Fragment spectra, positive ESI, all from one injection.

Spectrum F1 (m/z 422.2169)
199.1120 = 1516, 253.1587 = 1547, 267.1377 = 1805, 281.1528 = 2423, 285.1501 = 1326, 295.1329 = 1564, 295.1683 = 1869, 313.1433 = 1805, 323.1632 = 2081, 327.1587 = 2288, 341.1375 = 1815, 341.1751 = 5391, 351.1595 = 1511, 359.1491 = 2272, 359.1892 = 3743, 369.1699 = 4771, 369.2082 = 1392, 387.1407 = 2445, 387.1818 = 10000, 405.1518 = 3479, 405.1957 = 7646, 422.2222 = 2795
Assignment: C22H32NO7+; most likely C22H28O7 as [M+NH4]+. No structure assigned. Confidence 0.94. Elutes at 6.5 min.
Peak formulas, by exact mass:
- m/z 422.2222 precursor
- m/z 387.1818 C22H27O6+ (loss of H2O + NH3)
- m/z 369.1699 C22H25O5+ (loss of 2 H2O + NH3)
- m/z 359.1491 C20H23O6+ (loss of C2H9NO)
- m/z 351.1595 C22H23O4+ (loss of H9NO3)
- m/z 341.1751 C21H25O4+ (loss of CH7NO3)
- m/z 341.1375 C20H21O5+ (loss of C2H11NO2)
- m/z 327.1587 C20H23O4+ (loss of C2H9NO3)
- m/z 323.1632 C21H23O3+ (loss of CH9NO4)
- m/z 313.1433 C19H21O4+
- m/z 295.1683 C20H23O2+
- m/z 295.1329 C19H19O3+
- m/z 285.1501 C21H19N+•
- m/z 281.1528 C19H21O2+
- m/z 253.1587 C18H21O+
- m/z 199.1120 C14H15O+

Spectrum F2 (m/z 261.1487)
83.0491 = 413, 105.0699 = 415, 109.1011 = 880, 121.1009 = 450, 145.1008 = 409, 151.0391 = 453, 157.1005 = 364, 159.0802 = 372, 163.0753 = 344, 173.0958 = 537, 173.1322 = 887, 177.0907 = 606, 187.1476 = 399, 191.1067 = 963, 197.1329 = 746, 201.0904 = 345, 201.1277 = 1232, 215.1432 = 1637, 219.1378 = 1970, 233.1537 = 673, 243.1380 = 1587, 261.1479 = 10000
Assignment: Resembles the [M+H]+ spectrum of Terrecyclic Acid (C=C1C(=O)CC2C3CCC(C(=O)O)C12CC3(C)C, m/z 249.1485); the precursor differs by +C. So [M+H]+ of C16H20O3. Treat the relationship as a lead only. Elutes at 6.9 min.
Peak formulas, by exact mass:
- m/z 261.1479 precursor
- m/z 243.1380 C16H19O2+ (loss of H2O)
- m/z 233.1537 C15H21O2+ (loss of CO)
- m/z 219.1378 C14H19O2+ (loss of C2H2O)
- m/z 215.1432 C15H19O+ (loss of CH2O2)
- m/z 201.1277 C14H17O+ (loss of C2H4O2)
- m/z 197.1329 C15H17+ (loss of CH2O2 + H2O)
- m/z 187.1476 C14H19+ (loss of C2H2O3)
- m/z 177.0907 C11H13O2+ (loss of C5H8O)
- m/z 173.1322 C13H17+ (loss of C3H4O3)
- m/z 173.0958 C12H13O+ (loss of C4H8O2)
- m/z 163.0753 C10H11O2+ (loss of C6H10O)
- m/z 159.0802 C11H11O+
- m/z 157.1005 C12H13+
- m/z 145.1008 C11H13+
- m/z 121.1009 C9H13+
- m/z 105.0699 C8H9+

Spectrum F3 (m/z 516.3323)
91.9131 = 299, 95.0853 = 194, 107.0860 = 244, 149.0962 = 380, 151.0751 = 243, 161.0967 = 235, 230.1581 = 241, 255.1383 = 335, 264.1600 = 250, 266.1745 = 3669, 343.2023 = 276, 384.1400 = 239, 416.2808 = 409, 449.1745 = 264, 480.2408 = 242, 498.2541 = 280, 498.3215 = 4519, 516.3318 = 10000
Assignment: The ion is C30H46NO6+. Confidence 1.00. Elutes at 7.8 min.
Peak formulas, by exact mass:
- m/z 516.3318 precursor
- m/z 498.3215 C30H44NO5+ (loss of H2O)
- m/z 416.2808 C25H38NO4+
- m/z 266.1745 C15H24NO3+
- m/z 264.1600 C15H22NO3+
- m/z 255.1383 C17H19O2+
- m/z 161.0967 C11H13O+
- m/z 151.0751 C9H11O2+
- m/z 149.0962 C10H13O+
- m/z 107.0860 C8H11+
- m/z 95.0853 C7H11+

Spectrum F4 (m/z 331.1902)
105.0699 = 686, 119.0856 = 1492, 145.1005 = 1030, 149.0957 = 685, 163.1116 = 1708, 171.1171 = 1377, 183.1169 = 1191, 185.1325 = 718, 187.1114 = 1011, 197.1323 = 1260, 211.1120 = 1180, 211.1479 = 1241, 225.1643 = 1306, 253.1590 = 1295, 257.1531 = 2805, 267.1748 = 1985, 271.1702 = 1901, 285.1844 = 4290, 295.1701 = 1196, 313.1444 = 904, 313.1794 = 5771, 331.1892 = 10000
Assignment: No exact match. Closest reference: Psilostachyin B, C=C1C(=O)OC2C1CCC(C)=C1CCC(=O)OC12C ([M+H]+ 263.1278), shifted by +68.0626 (+C5H8). That gives C20H26O4 ([M+H]+). The scaffold is a hypothesis. Elutes at 8.9 min.
Peak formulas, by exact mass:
- m/z 331.1892 precursor
- m/z 313.1794 C20H25O3+ (loss of H2O)
- m/z 295.1701 C20H23O2+ (loss of 2 H2O)
- m/z 285.1844 C19H25O2+ (loss of CH2O2)
- m/z 271.1702 C18H23O2+ (loss of C2H4O2)
- m/z 267.1748 C19H23O+ (loss of CH2O2 + H2O)
- m/z 257.1531 C17H21O2+ (loss of C3H6O2)
- m/z 253.1590 C18H21O+ (loss of C2H6O3)
- m/z 225.1643 C17H21+
- m/z 211.1479 C16H19+
- m/z 197.1323 C15H17+
- m/z 185.1325 C14H17+
- m/z 183.1169 C14H15+
- m/z 171.1171 C13H15+
- m/z 163.1116 C11H15O+
- m/z 145.1005 C11H13+
- m/z 119.0856 C9H11+
- m/z 105.0699 C8H9+

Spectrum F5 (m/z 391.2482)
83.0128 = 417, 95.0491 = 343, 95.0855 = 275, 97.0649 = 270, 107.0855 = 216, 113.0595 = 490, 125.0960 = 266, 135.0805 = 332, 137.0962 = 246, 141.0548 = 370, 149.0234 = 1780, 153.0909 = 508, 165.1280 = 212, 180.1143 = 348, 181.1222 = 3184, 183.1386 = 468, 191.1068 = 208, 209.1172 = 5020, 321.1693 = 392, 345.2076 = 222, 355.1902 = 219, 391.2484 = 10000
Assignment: The ion is C23H35O5+. Confidence 0.91. Elutes at 9.3 min.
Peak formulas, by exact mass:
- m/z 391.2484 precursor
- m/z 321.1693 C18H25O5+ (loss of C5H10)
- m/z 209.1172 C12H17O3+
- m/z 191.1068 C12H15O2+
- m/z 183.1386 C11H19O2+
- m/z 181.1222 C11H17O2+
- m/z 165.1280 C11H17O+
- m/z 153.0909 C9H13O2+
- m/z 149.0234 C8H5O3+
- m/z 141.0548 C7H9O3+
- m/z 137.0962 C9H13O+
- m/z 135.0805 C9H11O+
- m/z 125.0960 C8H13O+
- m/z 113.0595 C6H9O2+
- m/z 107.0855 C8H11+
- m/z 97.0649 C6H9O+
- m/z 95.0855 C7H11+
- m/z 95.0491 C6H7O+
- m/z 83.0128 C4H3O2+

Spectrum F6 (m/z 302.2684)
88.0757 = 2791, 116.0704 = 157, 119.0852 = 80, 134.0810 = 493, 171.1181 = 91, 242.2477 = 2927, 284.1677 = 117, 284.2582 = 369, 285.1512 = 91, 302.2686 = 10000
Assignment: The ion is C17H36NO3+. Likely class: Carboxylic acids and derivatives. Confidence 1.00. Elutes at 9.4 min.
Peak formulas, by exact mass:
- m/z 302.2686 precursor
- m/z 284.2582 C17H34NO2+ (loss of H2O)
- m/z 242.2477 C15H32NO+ (loss of C2H4O2)
- m/z 134.0810 C5H12NO3+
- m/z 116.0704 C5H10NO2+
- m/z 88.0757 C4H10NO+

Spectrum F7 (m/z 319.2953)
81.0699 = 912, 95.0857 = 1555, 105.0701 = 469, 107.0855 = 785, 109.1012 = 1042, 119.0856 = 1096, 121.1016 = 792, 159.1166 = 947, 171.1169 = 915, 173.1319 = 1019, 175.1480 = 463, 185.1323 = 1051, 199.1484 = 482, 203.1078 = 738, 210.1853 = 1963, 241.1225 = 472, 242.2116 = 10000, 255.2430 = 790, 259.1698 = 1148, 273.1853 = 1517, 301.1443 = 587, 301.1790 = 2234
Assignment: The ion is C17H39N2O3+. This ion alone may not settle the call. Confidence 0.95. Elutes at 9.4 min.
Peak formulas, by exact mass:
- m/z 255.2430 C15H31N2O+ (loss of C2H8O2)
- m/z 242.2116 C14H28NO2+ (loss of C3H11NO)
- m/z 175.1480 C13H19+
- m/z 173.1319 C13H17+
- m/z 159.1166 C12H15+
- m/z 121.1016 C9H13+
- m/z 119.0856 C9H11+
- m/z 109.1012 C8H13+
- m/z 107.0855 C8H11+
- m/z 105.0701 C8H9+
- m/z 95.0857 C7H11+
- m/z 81.0699 C6H9+

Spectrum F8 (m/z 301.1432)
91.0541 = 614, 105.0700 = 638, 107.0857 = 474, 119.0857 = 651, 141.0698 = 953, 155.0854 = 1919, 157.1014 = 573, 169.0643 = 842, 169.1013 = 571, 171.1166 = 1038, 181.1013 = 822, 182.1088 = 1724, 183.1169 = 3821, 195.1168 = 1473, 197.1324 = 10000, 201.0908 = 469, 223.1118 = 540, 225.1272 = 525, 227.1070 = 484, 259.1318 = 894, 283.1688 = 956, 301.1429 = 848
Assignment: The ion is C18H21O4+. Confidence 0.94. Elutes at 9.5 min.
Peak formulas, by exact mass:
- m/z 301.1429 precursor
- m/z 259.1318 C16H19O3+ (loss of C2H2O)
- m/z 227.1070 C15H15O2+ (loss of C3H6O2)
- m/z 225.1272 C16H17O+ (loss of C2H4O3)
- m/z 223.1118 C16H15O+ (loss of C2H6O3)
- m/z 201.0908 C13H13O2+
- m/z 197.1324 C15H17+
- m/z 195.1168 C15H15+
- m/z 183.1169 C14H15+
- m/z 182.1088 C14H14+•
- m/z 181.1013 C14H13+
- m/z 171.1166 C13H15+
- m/z 169.1013 C13H13+
- m/z 169.0643 C12H9O+
- m/z 157.1014 C12H13+
- m/z 155.0854 C12H11+
- m/z 141.0698 C11H9+
- m/z 119.0857 C9H11+
- m/z 107.0857 C8H11+
- m/z 105.0700 C8H9+
- m/z 91.0541 C7H7+

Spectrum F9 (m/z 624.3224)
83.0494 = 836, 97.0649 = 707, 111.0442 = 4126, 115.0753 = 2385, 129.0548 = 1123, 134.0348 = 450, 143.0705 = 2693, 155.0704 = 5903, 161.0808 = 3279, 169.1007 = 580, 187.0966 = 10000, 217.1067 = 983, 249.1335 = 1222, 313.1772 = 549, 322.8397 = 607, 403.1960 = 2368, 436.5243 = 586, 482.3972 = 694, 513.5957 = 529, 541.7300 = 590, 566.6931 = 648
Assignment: C28H50NO14+; most likely C28H46O14 as [M+NH4]+. No structure assigned. Confidence 0.95. Elutes at 9.6 min.
Peak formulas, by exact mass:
- m/z 403.1960 C19H31O9+
- m/z 249.1335 C11H21O6+
- m/z 217.1067 C10H17O5+
- m/z 187.0966 C9H15O4+
- m/z 169.1007 C13H13+
- m/z 161.0808 C7H13O4+
- m/z 155.0704 C8H11O3+
- m/z 143.0705 C7H11O3+
- m/z 129.0548 C6H9O3+
- m/z 115.0753 C6H11O2+
- m/z 111.0442 C6H7O2+
- m/z 97.0649 C6H9O+
- m/z 83.0494 C5H7O+

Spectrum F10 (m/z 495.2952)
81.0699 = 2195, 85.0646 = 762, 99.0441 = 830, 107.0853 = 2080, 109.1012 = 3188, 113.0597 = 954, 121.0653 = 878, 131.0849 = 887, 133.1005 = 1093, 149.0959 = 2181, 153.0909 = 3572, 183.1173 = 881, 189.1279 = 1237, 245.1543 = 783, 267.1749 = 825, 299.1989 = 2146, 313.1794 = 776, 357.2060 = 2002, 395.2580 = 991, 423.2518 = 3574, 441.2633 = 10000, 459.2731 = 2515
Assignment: The ion is C27H43O8+. Confidence 0.99. Elutes at 9.6 min.
Peak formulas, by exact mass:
- m/z 459.2731 C27H39O6+ (loss of 2 H2O)
- m/z 441.2633 C27H37O5+ (loss of 3 H2O)
- m/z 423.2518 C27H35O4+ (loss of H8O4)
- m/z 395.2580 C26H35O3+
- m/z 267.1749 C19H23O+
- m/z 245.1543 C16H21O2+
- m/z 189.1279 C13H17O+
- m/z 183.1173 C14H15+
- m/z 153.0909 C9H13O2+
- m/z 149.0959 C10H13O+
- m/z 133.1005 C10H13+
- m/z 131.0849 C10H11+
- m/z 121.0653 C8H9O+
- m/z 113.0597 C6H9O2+
- m/z 109.1012 C8H13+
- m/z 107.0853 C8H11+
- m/z 99.0441 C5H7O2+
- m/z 85.0646 C5H9O+
- m/z 81.0699 C6H9+

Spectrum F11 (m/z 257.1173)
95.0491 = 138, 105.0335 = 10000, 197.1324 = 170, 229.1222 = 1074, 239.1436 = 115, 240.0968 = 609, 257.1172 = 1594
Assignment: The ion is C16H17O3+. Confidence 0.99. Elutes at 9.7 min.
Peak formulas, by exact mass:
- m/z 257.1172 precursor
- m/z 229.1222 C15H17O2+ (loss of CO)
- m/z 105.0335 C7H5O+

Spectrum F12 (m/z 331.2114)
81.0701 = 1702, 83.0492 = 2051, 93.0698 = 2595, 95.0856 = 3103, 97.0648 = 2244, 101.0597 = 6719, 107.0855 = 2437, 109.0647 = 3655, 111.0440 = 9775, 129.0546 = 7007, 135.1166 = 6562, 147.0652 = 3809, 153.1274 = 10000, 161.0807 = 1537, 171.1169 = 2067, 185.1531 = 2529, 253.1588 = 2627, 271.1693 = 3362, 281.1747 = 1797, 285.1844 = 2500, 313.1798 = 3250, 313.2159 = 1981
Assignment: C17H31O6+; most likely C17H30O6 as [M+H]+. No structure assigned. Confidence 0.96. Elutes at 9.8 min.
Peak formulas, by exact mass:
- m/z 281.1747 C16H25O4+ (loss of CH6O2)
- m/z 185.1531 C11H21O2+
- m/z 171.1169 C13H15+
- m/z 161.0807 C7H13O4+
- m/z 153.1274 C10H17O+
- m/z 147.0652 C6H11O4+
- m/z 135.1166 C10H15+
- m/z 129.0546 C6H9O3+
- m/z 111.0440 C6H7O2+
- m/z 109.0647 C7H9O+
- m/z 107.0855 C8H11+
- m/z 101.0597 C5H9O2+
- m/z 97.0648 C6H9O+
- m/z 95.0856 C7H11+
- m/z 93.0698 C7H9+
- m/z 83.0492 C5H7O+
- m/z 81.0701 C6H9+

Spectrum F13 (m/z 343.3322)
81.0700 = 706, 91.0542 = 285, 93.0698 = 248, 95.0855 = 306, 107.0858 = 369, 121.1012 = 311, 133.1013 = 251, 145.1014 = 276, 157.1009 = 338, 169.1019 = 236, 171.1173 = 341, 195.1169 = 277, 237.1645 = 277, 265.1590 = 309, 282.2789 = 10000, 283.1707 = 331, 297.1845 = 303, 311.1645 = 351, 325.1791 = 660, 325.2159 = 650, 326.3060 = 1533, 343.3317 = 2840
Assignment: C20H43N2O2+; most likely C20H42N2O2 as [M+H]+. No structure assigned. Confidence 0.95. Elutes at 10.0 min.
Peak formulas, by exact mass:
- m/z 343.3317 precursor
- m/z 326.3060 C20H40NO2+ (loss of NH3)
- m/z 282.2789 C18H36NO+ (loss of C2H7NO)
- m/z 81.0700 C6H9+

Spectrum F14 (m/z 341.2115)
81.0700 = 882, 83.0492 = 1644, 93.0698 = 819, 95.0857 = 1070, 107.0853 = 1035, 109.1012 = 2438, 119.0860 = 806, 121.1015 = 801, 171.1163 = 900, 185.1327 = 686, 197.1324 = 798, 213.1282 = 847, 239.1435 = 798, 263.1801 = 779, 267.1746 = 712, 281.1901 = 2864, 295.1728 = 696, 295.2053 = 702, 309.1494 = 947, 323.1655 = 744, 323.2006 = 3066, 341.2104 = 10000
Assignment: The ion is C22H29O3+. Confidence 1.00. Elutes at 10.1 min.
Peak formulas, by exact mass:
- m/z 341.2104 precursor
- m/z 323.2006 C22H27O2+ (loss of H2O)
- m/z 295.2053 C21H27O+ (loss of CH2O2)
- m/z 281.1901 C20H25O+ (loss of C2H4O2)
- m/z 267.1746 C19H23O+ (loss of C3H6O2)
- m/z 263.1801 C20H23+ (loss of C2H6O3)
- m/z 239.1435 C17H19O+
- m/z 213.1282 C15H17O+
- m/z 197.1324 C15H17+
- m/z 185.1327 C14H17+
- m/z 171.1163 C13H15+
- m/z 121.1015 C9H13+
- m/z 119.0860 C9H11+
- m/z 109.1012 C8H13+
- m/z 107.0853 C8H11+
- m/z 95.0857 C7H11+
- m/z 93.0698 C7H9+
- m/z 83.0492 C5H7O+
- m/z 81.0700 C6H9+

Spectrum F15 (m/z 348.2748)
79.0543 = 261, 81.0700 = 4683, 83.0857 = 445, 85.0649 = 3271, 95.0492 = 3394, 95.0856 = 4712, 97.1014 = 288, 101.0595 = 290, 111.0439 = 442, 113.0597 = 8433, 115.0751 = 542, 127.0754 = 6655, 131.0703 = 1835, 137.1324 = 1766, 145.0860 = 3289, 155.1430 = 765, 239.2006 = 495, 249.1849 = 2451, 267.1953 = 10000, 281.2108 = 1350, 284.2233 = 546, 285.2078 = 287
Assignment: C18H38NO5+; most likely C18H34O5 as [M+NH4]+. No structure assigned. Confidence 0.94. Elutes at 10.3 min.
Peak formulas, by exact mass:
- m/z 284.2233 C16H30NO3+ (loss of C2H8O2)
- m/z 281.2108 C17H29O3+ (loss of CH9NO2)
- m/z 267.1953 C16H27O3+ (loss of C2H11NO2)
- m/z 249.1849 C16H25O2+ (loss of C2H13NO3)
- m/z 239.2006 C15H27O2+
- m/z 155.1430 C10H19O+
- m/z 145.0860 C7H13O3+
- m/z 137.1324 C10H17+
- m/z 131.0703 C6H11O3+
- m/z 127.0754 C7H11O2+
- m/z 115.0751 C6H11O2+
- m/z 113.0597 C6H9O2+
- m/z 111.0439 C6H7O2+
- m/z 95.0856 C7H11+
- m/z 95.0492 C6H7O+
- m/z 85.0649 C5H9O+
- m/z 83.0857 C6H11+
- m/z 81.0700 C6H9+

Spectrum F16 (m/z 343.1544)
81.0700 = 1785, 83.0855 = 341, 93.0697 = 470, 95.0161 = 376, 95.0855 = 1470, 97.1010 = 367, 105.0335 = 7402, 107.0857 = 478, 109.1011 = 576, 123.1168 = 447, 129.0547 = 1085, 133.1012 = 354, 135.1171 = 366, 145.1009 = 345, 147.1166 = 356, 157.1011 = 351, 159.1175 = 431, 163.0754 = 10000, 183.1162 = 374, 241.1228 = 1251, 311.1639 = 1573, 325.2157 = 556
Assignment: The ion is C20H23O5+. Likely class: Benzene and substituted derivatives. Confidence 0.99. Elutes at 10.5 min.
Peak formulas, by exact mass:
- m/z 241.1228 C16H17O2+
- m/z 163.0754 C10H11O2+
- m/z 159.1175 C12H15+
- m/z 129.0547 C6H9O3+
- m/z 123.1168 C9H15+
- m/z 109.1011 C8H13+
- m/z 107.0857 C8H11+
- m/z 105.0335 C7H5O+
- m/z 95.0855 C7H11+
- m/z 93.0697 C7H9+
- m/z 81.0700 C6H9+

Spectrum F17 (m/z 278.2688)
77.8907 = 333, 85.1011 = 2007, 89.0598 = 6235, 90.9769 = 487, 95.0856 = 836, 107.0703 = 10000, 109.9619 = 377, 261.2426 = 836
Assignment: C15H36NO3+; most likely C15H32O3 as [M+NH4]+. No structure assigned. Likely class: Organooxygen compounds. Confidence 0.97. Elutes at 10.7 min.
Peak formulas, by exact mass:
- m/z 261.2426 C15H33O3+ (loss of NH3)
- m/z 107.0703 C4H11O3+
- m/z 95.0856 C7H11+
- m/z 85.1011 C6H13+
Structure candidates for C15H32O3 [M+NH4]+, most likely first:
- 2-(2-undecoxyethoxy)ethanol, CCCCCCCCCCCOCCOCCO (0.40)
- 2-[2-(9-methyldecoxy)ethoxy]ethanol, CC(C)CCCCCCCCOCCOCCO (0.05)
- other (0.55)

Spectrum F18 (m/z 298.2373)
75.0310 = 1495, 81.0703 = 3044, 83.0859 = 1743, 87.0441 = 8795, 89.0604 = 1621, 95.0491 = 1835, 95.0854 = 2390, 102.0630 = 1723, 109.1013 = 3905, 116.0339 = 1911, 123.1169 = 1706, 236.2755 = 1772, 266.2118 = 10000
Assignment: The ion is C17H32NO3+. Confidence 0.99. Elutes at 10.8 min.
Peak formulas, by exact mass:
- m/z 266.2118 C16H28NO2+ (loss of CH4O)
- m/z 123.1169 C9H15+
- m/z 116.0339 C4H6NO3+
- m/z 109.1013 C8H13+
- m/z 95.0854 C7H11+
- m/z 95.0491 C6H7O+
- m/z 87.0441 C4H7O2+
- m/z 83.0859 C6H11+
- m/z 81.0703 C6H9+

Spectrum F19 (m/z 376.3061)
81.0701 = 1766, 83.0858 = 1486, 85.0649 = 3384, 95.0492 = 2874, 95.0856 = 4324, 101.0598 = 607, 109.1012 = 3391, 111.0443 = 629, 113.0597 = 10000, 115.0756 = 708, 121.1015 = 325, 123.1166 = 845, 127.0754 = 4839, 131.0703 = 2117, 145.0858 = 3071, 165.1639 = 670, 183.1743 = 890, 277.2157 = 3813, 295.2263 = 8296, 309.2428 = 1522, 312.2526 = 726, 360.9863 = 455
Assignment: C20H42NO5+; most likely C20H38O5 as [M+NH4]+. No structure assigned. Confidence 0.98. Elutes at 10.8 min.
Peak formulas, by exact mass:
- m/z 312.2526 C18H34NO3+ (loss of C2H8O2)
- m/z 309.2428 C19H33O3+ (loss of CH9NO2)
- m/z 295.2263 C18H31O3+ (loss of C2H11NO2)
- m/z 277.2157 C18H29O2+ (loss of C2H13NO3)
- m/z 183.1743 C12H23O+
- m/z 165.1639 C12H21+
- m/z 145.0858 C7H13O3+
- m/z 131.0703 C6H11O3+
- m/z 127.0754 C7H11O2+
- m/z 123.1166 C9H15+
- m/z 115.0756 C6H11O2+
- m/z 113.0597 C6H9O2+
- m/z 111.0443 C6H7O2+
- m/z 109.1012 C8H13+
- m/z 101.0598 C5H9O2+
- m/z 95.0856 C7H11+
- m/z 95.0492 C6H7O+
- m/z 85.0649 C5H9O+
- m/z 83.0858 C6H11+
- m/z 81.0701 C6H9+

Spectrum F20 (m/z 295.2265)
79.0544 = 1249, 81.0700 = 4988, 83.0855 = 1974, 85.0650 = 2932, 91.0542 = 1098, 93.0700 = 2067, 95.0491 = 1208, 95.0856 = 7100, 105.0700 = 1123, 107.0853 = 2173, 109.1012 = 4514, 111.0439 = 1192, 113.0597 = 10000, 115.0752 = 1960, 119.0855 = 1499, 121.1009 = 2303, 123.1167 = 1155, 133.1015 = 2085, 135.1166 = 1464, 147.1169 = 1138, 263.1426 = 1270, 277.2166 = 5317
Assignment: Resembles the [M+H-H2O]+ spectrum of FA 18:2 (m/z 263.2369); the precursor differs by +O2. Ion formula C18H31O3+. The formula is firmer than the structure. Co-elutes with F19, which gives this ion as a fragment: possibly formed in the source. Elutes at 10.8 min.
Peak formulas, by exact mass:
- m/z 277.2166 C18H29O2+ (loss of H2O)
- m/z 147.1169 C11H15+
- m/z 135.1166 C10H15+
- m/z 133.1015 C10H13+
- m/z 123.1167 C9H15+
- m/z 121.1009 C9H13+
- m/z 119.0855 C9H11+
- m/z 115.0752 C6H11O2+
- m/z 113.0597 C6H9O2+
- m/z 111.0439 C6H7O2+
- m/z 109.1012 C8H13+
- m/z 107.0853 C8H11+
- m/z 105.0700 C8H9+
- m/z 95.0856 C7H11+
- m/z 93.0700 C7H9+
- m/z 91.0542 C7H7+
- m/z 85.0650 C5H9O+
- m/z 83.0855 C6H11+
- m/z 81.0700 C6H9+
- m/z 79.0544 C6H7+

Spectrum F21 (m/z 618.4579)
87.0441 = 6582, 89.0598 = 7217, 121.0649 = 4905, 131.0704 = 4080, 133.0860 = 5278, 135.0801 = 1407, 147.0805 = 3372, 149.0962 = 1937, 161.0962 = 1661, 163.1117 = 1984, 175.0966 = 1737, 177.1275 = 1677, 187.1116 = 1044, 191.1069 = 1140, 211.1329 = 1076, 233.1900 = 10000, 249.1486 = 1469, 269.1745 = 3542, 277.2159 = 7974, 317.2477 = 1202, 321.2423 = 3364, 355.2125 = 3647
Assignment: C33H64NO9+; most likely C33H60O9 as [M+NH4]+. No structure assigned. Confidence 0.95. Elutes at 10.8 min.
Peak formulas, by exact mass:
- m/z 321.2423 C20H33O3+
- m/z 317.2477 C21H33O2+
- m/z 277.2159 C18H29O2+
- m/z 269.1745 C15H25O4+
- m/z 249.1486 C15H21O3+
- m/z 233.1900 C16H25O+
- m/z 211.1329 C12H19O3+
- m/z 191.1069 C12H15O2+
- m/z 187.1116 C13H15O+
- m/z 177.1275 C12H17O+
- m/z 175.0966 C8H15O4+
- m/z 163.1117 C11H15O+
- m/z 161.0962 C11H13O+
- m/z 149.0962 C10H13O+
- m/z 147.0805 C10H11O+
- m/z 135.0801 C9H11O+
- m/z 131.0704 C6H11O3+
- m/z 121.0649 C8H9O+
- m/z 87.0441 C4H7O2+

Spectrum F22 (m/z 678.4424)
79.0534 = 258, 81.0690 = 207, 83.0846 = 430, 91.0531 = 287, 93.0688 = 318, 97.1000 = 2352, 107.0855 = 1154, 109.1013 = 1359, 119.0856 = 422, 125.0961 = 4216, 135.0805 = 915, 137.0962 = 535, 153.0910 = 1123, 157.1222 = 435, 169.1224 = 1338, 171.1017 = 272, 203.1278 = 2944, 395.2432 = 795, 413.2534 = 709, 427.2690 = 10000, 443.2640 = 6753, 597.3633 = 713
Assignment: C34H64NO12+; most likely C34H60O12 as [M+NH4]+. No structure assigned. Confidence 0.94. Elutes at 11.0 min.
Peak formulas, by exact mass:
- m/z 597.3633 C32H53O10+ (loss of C2H11NO2)
- m/z 443.2640 C23H39O8+
- m/z 427.2690 C23H39O7+
- m/z 413.2534 C22H37O7+
- m/z 203.1278 C10H19O4+
- m/z 169.1224 C10H17O2+
- m/z 157.1222 C9H17O2+
- m/z 153.0910 C9H13O2+
- m/z 137.0962 C9H13O+
- m/z 135.0805 C9H11O+
- m/z 125.0961 C8H13O+
- m/z 119.0856 C9H11+
- m/z 109.1013 C8H13+
- m/z 107.0855 C8H11+
- m/z 83.0846 C6H11+
Structure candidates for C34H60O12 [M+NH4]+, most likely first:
- COC(=O)CCCCCCCC(=O)OCC(COC(=O)CCCCCCCC(OC)OC)OC(=O)CCCCCCCC(=O)OC (in silico) (0.18)
- other (0.82)

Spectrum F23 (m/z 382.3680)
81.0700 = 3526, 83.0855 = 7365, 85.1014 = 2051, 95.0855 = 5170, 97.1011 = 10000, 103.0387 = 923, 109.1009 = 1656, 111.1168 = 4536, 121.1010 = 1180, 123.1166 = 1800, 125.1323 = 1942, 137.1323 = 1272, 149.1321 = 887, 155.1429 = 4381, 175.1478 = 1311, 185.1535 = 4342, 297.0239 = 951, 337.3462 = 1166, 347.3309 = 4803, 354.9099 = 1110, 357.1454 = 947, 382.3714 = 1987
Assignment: The ion is C24H48NO2+. Confidence 0.98. Elutes at 11.6 min.
Peak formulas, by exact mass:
- m/z 382.3714 precursor
- m/z 347.3309 C24H43O+ (loss of H2O + NH3)
- m/z 337.3462 C23H45O+ (loss of CH3NO)
- m/z 185.1535 C11H21O2+
- m/z 175.1478 C13H19+
- m/z 155.1429 C10H19O+
- m/z 149.1321 C11H17+
- m/z 137.1323 C10H17+
- m/z 125.1323 C9H17+
- m/z 123.1166 C9H15+
- m/z 121.1010 C9H13+
- m/z 111.1168 C8H15+
- m/z 109.1009 C8H13+
- m/z 97.1011 C7H13+
- m/z 95.0855 C7H11+
- m/z 85.1014 C6H13+
- m/z 83.0855 C6H11+
- m/z 81.0700 C6H9+

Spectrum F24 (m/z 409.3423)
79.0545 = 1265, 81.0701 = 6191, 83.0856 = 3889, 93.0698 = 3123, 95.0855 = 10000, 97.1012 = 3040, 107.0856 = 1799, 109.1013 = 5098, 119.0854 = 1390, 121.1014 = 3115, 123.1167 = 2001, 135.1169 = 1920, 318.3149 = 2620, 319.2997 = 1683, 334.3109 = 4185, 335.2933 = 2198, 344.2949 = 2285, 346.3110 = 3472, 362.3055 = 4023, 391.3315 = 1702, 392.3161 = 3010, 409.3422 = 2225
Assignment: The ion is C24H45N2O3+. Confidence 0.99. Elutes at 12.4 min.
Peak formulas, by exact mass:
- m/z 409.3422 precursor
- m/z 392.3161 C24H42NO3+ (loss of NH3)
- m/z 391.3315 C24H43N2O2+ (loss of H2O)
- m/z 362.3055 C23H40NO2+ (loss of CH5NO)
- m/z 346.3110 C23H40NO+ (loss of CH5NO2)
- m/z 344.2949 C23H38NO+ (loss of CH7NO2)
- m/z 335.2933 C22H39O2+ (loss of C2H6N2O)
- m/z 334.3109 C22H40NO+ (loss of C2H5NO2)
- m/z 319.2997 C22H39O+ (loss of C2H6N2O2)
- m/z 318.3149 C22H40N+ (loss of C2H5NO3)
- m/z 135.1169 C10H15+
- m/z 123.1167 C9H15+
- m/z 121.1014 C9H13+
- m/z 119.0854 C9H11+
- m/z 109.1013 C8H13+
- m/z 107.0856 C8H11+
- m/z 97.1012 C7H13+
- m/z 95.0855 C7H11+
- m/z 93.0698 C7H9+
- m/z 83.0856 C6H11+
- m/z 81.0701 C6H9+
- m/z 79.0545 C6H7+

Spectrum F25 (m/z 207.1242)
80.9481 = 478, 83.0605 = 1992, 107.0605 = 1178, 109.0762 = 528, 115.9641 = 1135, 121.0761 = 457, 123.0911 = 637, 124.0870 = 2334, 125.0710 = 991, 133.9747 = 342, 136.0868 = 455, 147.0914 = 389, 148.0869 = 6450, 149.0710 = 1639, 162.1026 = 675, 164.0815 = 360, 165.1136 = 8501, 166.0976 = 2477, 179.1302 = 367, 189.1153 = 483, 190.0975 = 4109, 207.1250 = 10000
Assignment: The ion is C10H15N4O+. Confidence 1.00. Elutes at 13.1 min.
Peak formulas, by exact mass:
- m/z 207.1250 precursor
- m/z 190.0975 C10H12N3O+ (loss of NH3)
- m/z 166.0976 C8H12N3O+ (loss of C2H3N)
- m/z 165.1136 C8H13N4+ (loss of C2H2O)
- m/z 164.0815 C8H10N3O+ (loss of C2H5N)
- m/z 162.1026 C9H12N3+ (loss of CH3NO)
- m/z 149.0710 C8H9N2O+ (loss of C2H6N2)
- m/z 148.0869 C8H10N3+ (loss of C2H5NO)
- m/z 147.0914 C9H11N2+ (loss of CH4N2O)
- m/z 136.0868 C7H10N3+ (loss of C3H5NO)
- m/z 125.0710 C6H9N2O+ (loss of C4H6N2)
- m/z 124.0870 C6H10N3+ (loss of C4H5NO)
- m/z 123.0911 C7H11N2+ (loss of C3H4N2O)
- m/z 121.0761 C7H9N2+ (loss of C3H6N2O)
- m/z 109.0762 C6H9N2+ (loss of C4H6N2O)
- m/z 107.0605 C6H7N2+
- m/z 83.0605 C4H7N2+

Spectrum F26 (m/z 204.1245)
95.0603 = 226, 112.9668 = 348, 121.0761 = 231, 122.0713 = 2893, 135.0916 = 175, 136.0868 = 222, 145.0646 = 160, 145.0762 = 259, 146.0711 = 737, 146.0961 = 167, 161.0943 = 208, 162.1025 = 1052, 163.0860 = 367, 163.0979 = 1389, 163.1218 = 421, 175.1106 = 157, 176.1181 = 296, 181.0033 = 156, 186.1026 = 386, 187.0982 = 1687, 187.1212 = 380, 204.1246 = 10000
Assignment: The ion is C10H14N5+. Confidence 0.99. Elutes at 13.1 min.
Peak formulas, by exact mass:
- m/z 204.1246 precursor
- m/z 187.0982 C10H11N4+ (loss of NH3)
- m/z 163.0979 C8H11N4+ (loss of C2H3N)
- m/z 163.0860 C7H9N5+•
- m/z 162.1025 C9H12N3+ (loss of CH2N2)
- m/z 146.0711 C8H8N3+ (loss of C2H6N2)
- m/z 145.0762 C9H9N2+ (loss of CH5N3)
- m/z 136.0868 C7H10N3+ (loss of C3H4N2)
- m/z 135.0916 C8H11N2+ (loss of C2H3N3)
- m/z 122.0713 C6H8N3+ (loss of C4H6N2)
- m/z 121.0761 C7H9N2+ (loss of C3H5N3)
- m/z 95.0603 C5H7N2+

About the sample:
Source given for the study: environmental samples
Mass spectrometer: Q Exactive
Preparation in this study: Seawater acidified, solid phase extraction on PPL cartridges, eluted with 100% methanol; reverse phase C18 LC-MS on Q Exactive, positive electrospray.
Extract: solid phase extraction (PPL), methanol
Method: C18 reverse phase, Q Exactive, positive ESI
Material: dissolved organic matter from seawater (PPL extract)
Dataset: Lab ETNP 2017 and 2018
